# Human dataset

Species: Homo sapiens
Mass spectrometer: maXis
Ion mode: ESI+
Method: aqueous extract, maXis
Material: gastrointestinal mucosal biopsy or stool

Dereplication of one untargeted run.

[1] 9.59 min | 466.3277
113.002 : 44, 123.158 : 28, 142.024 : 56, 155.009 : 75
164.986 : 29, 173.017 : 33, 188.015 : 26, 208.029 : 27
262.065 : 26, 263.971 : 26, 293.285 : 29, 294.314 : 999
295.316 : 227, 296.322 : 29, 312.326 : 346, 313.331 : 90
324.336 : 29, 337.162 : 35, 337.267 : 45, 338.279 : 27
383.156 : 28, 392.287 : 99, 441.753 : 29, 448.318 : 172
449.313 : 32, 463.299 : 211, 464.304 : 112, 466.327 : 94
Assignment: C23H49NO6P+; most likely C23H48NO6P as [M+H]+. No structure assigned. Class: Glycerophospholipids.
Chance of each structure for C23H48NO6P [M+H]+: CCCCCCCCC=CCCCCCCCCNCCOP(=O)(O)OCC(O)CO (in silico): 9%; other: 91%
Peaks: 155.009 C3H8O5P+; 294.314 C20H40N+; 312.326 C20H42NO+; 448.318 C23H47NO5P+; 466.327 C23H49NO6P+ (precursor)

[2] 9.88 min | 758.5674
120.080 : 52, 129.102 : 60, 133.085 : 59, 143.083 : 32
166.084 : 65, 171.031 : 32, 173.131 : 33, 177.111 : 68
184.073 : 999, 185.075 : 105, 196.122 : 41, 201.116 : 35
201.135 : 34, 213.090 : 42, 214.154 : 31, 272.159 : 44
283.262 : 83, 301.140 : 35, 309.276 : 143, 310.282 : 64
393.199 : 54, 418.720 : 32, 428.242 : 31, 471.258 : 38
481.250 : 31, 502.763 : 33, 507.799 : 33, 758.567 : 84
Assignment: PC 34:2, C42H80NO8P, [M+H]+; phosphatidylcholine by its class-specific fragments. Sum composition; the individual chains are not resolved.
Peaks: 120.080 C8H10N+; 184.073 C5H15NO4P+; 213.090 C14H13O2+; 283.262 C18H35O2+; 309.276 C20H37O2+; 758.567 C42H81NO8P+ (precursor)

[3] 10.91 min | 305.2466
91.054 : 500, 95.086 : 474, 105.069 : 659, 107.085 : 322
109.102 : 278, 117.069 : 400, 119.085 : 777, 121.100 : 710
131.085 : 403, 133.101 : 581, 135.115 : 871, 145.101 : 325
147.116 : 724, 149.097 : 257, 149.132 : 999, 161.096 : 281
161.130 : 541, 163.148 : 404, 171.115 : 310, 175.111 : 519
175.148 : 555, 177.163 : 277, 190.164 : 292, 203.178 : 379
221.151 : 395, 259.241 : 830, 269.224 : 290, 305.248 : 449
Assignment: The ion is C20H33O2+.
Peaks: 91.054 C7H7+; 95.086 C7H11+; 105.069 C8H9+; 107.085 C8H11+; 109.102 C8H13+; 117.069 C9H9+; 119.085 C9H11+; 121.100 C9H13+; 131.085 C10H11+; 133.101 C10H13+; 135.115 C10H15+; 145.101 C11H13+; 147.116 C11H15+; 149.097 C10H13O+; 149.132 C11H17+; 161.096 C11H13O+; 163.148 C12H19+; 175.111 C12H15O+; 175.148 C13H19+; 177.163 C13H21+; 203.178 C15H23+; 221.151 C14H21O2+; 259.241 C19H31+; 269.224 C20H29+; 305.248 C20H33O2+ (precursor)

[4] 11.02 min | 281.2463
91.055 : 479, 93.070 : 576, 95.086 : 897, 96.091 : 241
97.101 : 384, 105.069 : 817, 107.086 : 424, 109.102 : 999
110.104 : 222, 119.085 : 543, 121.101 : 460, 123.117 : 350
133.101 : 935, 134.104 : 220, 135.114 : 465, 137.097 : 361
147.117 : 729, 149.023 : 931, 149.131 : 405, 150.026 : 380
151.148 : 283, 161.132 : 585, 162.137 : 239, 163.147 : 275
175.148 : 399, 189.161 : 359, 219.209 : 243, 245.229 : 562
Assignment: The ion is C18H33O2+. Class: Fatty Acyls.
Peaks: 91.055 C7H7+; 93.070 C7H9+; 95.086 C7H11+; 97.101 C7H13+; 105.069 C8H9+; 107.086 C8H11+; 109.102 C8H13+; 119.085 C9H11+; 121.101 C9H13+; 123.117 C9H15+; 133.101 C10H13+; 137.097 C9H13O+; 147.117 C11H15+; 149.131 C11H17+; 151.148 C11H19+; 163.147 C12H19+; 219.209 C16H27+

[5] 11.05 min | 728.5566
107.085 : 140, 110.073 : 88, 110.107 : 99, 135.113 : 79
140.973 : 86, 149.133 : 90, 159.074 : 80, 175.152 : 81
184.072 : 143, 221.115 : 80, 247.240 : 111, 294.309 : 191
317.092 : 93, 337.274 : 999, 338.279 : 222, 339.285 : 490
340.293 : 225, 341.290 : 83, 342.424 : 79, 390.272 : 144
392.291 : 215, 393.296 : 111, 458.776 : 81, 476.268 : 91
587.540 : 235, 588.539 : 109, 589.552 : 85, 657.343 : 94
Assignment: The ion is C41H79NO7P+. Class: Glycerophospholipids.
Peaks: 107.085 C8H11+; 149.133 C11H17+; 184.072 C5H15NO4P+; 221.115 C13H17O3+; 247.240 C18H31+; 337.274 C21H37O3+; 390.272 C20H41NO4P+; 393.296 C24H41O4+; 587.540 C39H71O3+; 589.552 C39H73O3+

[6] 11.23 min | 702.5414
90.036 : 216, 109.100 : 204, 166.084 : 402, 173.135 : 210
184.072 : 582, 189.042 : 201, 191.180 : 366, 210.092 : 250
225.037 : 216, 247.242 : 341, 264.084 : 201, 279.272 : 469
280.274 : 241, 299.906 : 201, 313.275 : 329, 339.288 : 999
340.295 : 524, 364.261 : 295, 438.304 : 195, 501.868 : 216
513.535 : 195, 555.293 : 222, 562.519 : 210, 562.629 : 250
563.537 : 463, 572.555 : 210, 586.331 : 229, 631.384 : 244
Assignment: Tentative composition C39H77NO7P+.
Peaks: 109.100 C8H13+; 184.072 C5H15NO4P+; 191.180 C14H23+; 210.092 C14H12NO+; 247.242 C18H31+; 339.288 C21H39O3+; 513.535 C37H69+; 562.519 C36H68NO3+; 563.537 C37H71O3+

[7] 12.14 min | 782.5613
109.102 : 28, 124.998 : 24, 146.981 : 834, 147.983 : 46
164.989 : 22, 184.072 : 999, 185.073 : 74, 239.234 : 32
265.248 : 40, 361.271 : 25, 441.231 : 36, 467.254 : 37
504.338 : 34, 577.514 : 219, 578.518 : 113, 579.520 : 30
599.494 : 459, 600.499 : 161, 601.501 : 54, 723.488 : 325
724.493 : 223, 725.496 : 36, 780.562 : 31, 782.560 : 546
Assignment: The ion is C42H82NNaO8P+. Class: Glycerophospholipids.
Peaks: 146.981 C2H5NaO4P+; 265.248 C16H34NaO+; 723.488 C39H73NaO8P+; 782.560 C42H82NNaO8P+ (precursor)

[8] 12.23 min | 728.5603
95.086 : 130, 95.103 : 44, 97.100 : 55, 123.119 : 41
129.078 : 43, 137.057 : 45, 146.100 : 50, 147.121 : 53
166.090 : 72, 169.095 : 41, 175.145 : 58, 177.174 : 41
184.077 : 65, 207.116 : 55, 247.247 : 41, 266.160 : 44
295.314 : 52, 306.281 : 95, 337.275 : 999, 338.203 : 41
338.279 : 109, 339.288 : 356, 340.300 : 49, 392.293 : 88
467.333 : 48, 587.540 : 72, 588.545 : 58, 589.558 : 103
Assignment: The ion is C41H79NO7P+. Class: Glycerophospholipids.
Peaks: 95.086 C7H11+; 97.100 C7H13+; 207.116 C16H15+; 306.281 C20H36NO+; 339.288 C21H39O3+; 340.300 C24H38N+; 587.540 C39H71O3+; 588.545 C35H75NO3P+; 589.558 C39H73O3+

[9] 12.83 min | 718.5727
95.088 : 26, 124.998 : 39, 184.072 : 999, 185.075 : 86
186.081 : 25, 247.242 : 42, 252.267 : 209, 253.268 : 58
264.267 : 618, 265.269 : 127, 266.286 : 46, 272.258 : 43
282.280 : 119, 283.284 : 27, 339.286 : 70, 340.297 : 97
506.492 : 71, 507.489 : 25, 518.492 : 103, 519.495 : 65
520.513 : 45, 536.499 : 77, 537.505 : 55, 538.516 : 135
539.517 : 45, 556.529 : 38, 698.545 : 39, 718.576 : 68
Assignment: Lipid: PC O-32:1 (C40H80NO7P, [M+H]+). Sum composition; the individual chains are not resolved.
Peaks: 184.072 C5H15NO4P+; 247.242 C18H31+; 252.267 C17H34N+; 264.267 C18H34N+; 266.286 C18H36N+; 272.258 C16H34NO2+; 282.280 C18H36NO+; 339.286 C21H39O3+; 506.492 C33H64NO2+; 518.492 C34H64NO2+; 519.495 C38H63+; 536.499 C34H66NO3+; 537.505 C38H65O+; 538.516 C34H68NO3+; 718.576 C40H81NO7P+ (precursor)
